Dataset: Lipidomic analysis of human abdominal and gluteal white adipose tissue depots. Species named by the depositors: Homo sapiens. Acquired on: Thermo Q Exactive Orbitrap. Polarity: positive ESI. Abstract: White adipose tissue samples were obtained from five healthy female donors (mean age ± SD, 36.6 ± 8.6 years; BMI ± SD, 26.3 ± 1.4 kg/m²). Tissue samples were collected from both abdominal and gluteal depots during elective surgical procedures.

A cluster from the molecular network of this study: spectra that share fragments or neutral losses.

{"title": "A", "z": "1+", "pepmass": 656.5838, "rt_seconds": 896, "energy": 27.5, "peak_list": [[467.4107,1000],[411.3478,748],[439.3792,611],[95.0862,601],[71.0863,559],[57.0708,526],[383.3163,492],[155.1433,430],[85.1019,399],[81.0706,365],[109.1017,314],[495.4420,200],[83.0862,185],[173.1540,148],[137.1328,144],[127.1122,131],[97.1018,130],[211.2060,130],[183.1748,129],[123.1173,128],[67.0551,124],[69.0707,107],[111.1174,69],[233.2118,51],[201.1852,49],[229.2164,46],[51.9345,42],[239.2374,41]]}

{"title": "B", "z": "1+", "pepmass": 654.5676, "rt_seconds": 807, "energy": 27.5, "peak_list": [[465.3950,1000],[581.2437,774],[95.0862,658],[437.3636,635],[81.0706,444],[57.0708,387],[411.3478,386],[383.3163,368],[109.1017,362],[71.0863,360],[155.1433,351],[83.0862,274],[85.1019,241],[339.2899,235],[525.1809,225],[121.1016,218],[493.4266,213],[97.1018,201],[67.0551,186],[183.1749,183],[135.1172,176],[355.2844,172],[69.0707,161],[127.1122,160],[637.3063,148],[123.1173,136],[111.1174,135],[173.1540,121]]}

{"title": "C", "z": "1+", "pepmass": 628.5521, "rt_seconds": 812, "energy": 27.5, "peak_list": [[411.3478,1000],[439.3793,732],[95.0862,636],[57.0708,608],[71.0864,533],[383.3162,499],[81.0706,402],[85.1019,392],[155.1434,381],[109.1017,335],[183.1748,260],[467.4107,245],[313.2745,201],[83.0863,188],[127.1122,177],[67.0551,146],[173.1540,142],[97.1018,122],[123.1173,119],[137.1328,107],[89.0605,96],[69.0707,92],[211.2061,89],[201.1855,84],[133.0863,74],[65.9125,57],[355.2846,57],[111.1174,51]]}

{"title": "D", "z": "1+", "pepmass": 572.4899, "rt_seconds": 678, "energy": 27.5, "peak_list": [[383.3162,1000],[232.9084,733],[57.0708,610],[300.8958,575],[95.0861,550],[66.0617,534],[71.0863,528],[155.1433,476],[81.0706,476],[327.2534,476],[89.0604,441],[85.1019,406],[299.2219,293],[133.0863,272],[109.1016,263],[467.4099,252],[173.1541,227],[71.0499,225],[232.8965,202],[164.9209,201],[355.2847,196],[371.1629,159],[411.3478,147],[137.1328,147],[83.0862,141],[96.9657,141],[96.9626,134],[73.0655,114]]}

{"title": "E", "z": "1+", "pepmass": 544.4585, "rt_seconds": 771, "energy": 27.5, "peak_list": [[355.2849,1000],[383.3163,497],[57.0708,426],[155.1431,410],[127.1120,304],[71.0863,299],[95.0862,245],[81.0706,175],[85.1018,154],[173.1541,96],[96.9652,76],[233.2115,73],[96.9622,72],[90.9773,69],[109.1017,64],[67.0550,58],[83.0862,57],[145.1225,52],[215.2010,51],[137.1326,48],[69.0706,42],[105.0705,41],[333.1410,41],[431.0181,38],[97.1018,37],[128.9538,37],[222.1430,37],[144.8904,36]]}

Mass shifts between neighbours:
A = C +C2H4 (28.0317)
B = C +C2H2 (26.0155)
C = E +C6H12 (84.0936)
C = D +C4H8 (56.0622)

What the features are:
C: triacylglycerol; TG 34:0; C37H70O6; [M+NH4]+.
A: [M+NH4]+ of TG 36:0, C39H74O6 (rule-based lipid annotation). Only the total of carbons and double bonds is known.
B: triacylglycerol; TG 36:1; C39H72O6; [M+NH4]+. Sum composition; the individual chains are not resolved.
E: C31H62NO6+; most likely C31H58O6 as [M+NH4]+. No structure assigned. Likely class: Glycerolipids.
D: Lipid: TG 30:0 (C33H62O6, [M+NH4]+). Only the total of carbons and double bonds is known.
